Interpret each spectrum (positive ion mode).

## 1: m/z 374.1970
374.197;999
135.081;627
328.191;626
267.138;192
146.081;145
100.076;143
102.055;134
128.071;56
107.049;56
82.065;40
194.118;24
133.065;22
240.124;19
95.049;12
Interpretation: C21H28NO5+; most likely C21H27NO5 as [M+H]+. No structure assigned. Likely class: Benzene and substituted derivatives. (p = 1.00). Retention time: 6.2 min.
Fragment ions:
374.197: precursor
328.191: C20H26NO3+ (loss of CH2O2)
267.138: C18H19O2+
146.081: C6H12NO3+
135.081: C9H11O+
128.071: C6H10NO2+
107.049: C7H7O+
102.055: C4H8NO2+
100.076: C5H10NO+
82.065: C5H8N+
Chance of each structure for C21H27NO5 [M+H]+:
CC(NCC(O)COc1ccc(C(C)(C)c2ccc(O)cc2)cc1)C(=O)O (in silico) 0.13
not listed 0.87

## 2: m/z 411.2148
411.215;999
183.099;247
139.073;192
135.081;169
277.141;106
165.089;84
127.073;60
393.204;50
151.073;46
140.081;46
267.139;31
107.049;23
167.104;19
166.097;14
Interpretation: C21H27N6O3+; most likely C21H26N6O3 as [M+H]+. No structure assigned. Likely class: Benzene and substituted derivatives. (p = 0.92). Retention time: 6.4 min.
Fragment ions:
411.215: precursor
393.204: C21H25N6O2+ (loss of H2O)
277.141: C12H17N6O2+
183.099: C6H11N6O+
167.104: C6H11N6+
165.089: C6H9N6+
135.081: C9H11O+
107.049: C7H7O+
Chance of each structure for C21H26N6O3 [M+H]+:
CC(C)(c1ccc(O)cc1)c1ccc(OCC(O)CNc2nc(N)nc(N)n2)cc1 (in silico) 0.21
not listed 0.79

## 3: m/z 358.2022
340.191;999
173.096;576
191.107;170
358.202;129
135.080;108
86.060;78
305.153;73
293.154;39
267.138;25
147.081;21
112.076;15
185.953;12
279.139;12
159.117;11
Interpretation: Composition C21H28NO4+; not identified further. Likely class: Benzene and substituted derivatives. (p = 1.00). Retention time: 6.5 min.
Fragment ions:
358.202: precursor
340.191: C21H26NO3+ (loss of H2O)
191.107: C12H15O2+
173.096: C12H13O+
135.080: C9H11O+
86.060: C4H8NO+

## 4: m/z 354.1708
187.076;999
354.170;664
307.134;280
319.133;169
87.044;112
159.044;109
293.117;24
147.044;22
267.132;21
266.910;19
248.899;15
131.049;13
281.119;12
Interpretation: The ion is best explained as C21H24NO4+. Retention time: 6.7 min.
Fragment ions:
354.170: precursor
319.133: C21H19O3+ (loss of H2O + NH3)
307.134: C20H19O3+ (loss of CH5NO)
187.076: C12H11O2+
159.044: C10H7O2+
87.044: C4H7O2+

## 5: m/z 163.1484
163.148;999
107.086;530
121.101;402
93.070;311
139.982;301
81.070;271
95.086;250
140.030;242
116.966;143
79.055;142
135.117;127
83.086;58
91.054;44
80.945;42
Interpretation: Composition C12H19+; not identified further. (p = 0.96). Retention time: 6.8 min.
Fragment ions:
163.148: precursor
135.117: C10H15+ (loss of C2H4)
121.101: C9H13+ (loss of C3H6)
107.086: C8H11+ (loss of C4H8)
95.086: C7H11+ (loss of C5H8)
93.070: C7H9+ (loss of C5H10)
91.054: C7H7+ (loss of C5H12)
83.086: C6H11+ (loss of C6H8)
81.070: C6H9+ (loss of C6H10)
79.055: C6H7+ (loss of C6H12)

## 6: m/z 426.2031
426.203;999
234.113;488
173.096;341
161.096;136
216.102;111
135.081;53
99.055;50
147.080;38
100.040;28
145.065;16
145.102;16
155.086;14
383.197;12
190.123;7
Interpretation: Composition C23H28N3O5+; not identified further. (p = 0.97). Retention time: 6.8 min.
Fragment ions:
426.203: precursor
234.113: C13H16NO3+
216.102: C13H14NO2+
173.096: C12H13O+
161.096: C11H13O+
147.080: C10H11O+
135.081: C9H11O+
100.040: C4H6NO2+
99.055: C4H7N2O+

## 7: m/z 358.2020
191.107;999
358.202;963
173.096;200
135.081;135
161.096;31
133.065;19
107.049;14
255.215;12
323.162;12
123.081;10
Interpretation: [M+NH4]+ of Bisphenol A diglycidyl ether (C21H24O4); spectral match. c1cc(OCC2CO2)ccc1C(C)(C)c1ccc(OCC2CO2)cc1 A positional isomer or stereoisomer could give the same spectrum. Class: Benzenoids / Benzene and substituted derivatives. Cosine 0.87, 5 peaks. Retention time: 6.8 min.
Fragment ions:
358.202: precursor
191.107: C12H15O2+ from *C(C)(C)c1ccc(OCC2CO2)cc1
173.096: C12H13O+
161.096: C11H13O+
135.081: C9H11O+
107.049: C7H7O+

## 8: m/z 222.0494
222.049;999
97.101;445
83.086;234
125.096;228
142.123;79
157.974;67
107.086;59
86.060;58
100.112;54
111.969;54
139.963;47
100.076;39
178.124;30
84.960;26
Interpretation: C8H17BrNO+; most likely C8H16BrNO as [M+H]+. No structure assigned. Likely class: Fatty Acyls. (p = 0.91). Retention time: 7.0 min.
Fragment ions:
222.049: precursor
142.123: C8H16NO+ (loss of HBr)
107.086: C8H11+
100.112: C6H14N+
100.076: C5H10NO+
97.101: C7H13+
86.060: C4H8NO+
83.086: C6H11+
Chance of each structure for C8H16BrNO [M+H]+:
8-bromooctanamide, NC(=O)CCCCCCCBr 0.50
not listed 0.50

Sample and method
Acquired on: Q Exactive
This injection: run type: blank
Study: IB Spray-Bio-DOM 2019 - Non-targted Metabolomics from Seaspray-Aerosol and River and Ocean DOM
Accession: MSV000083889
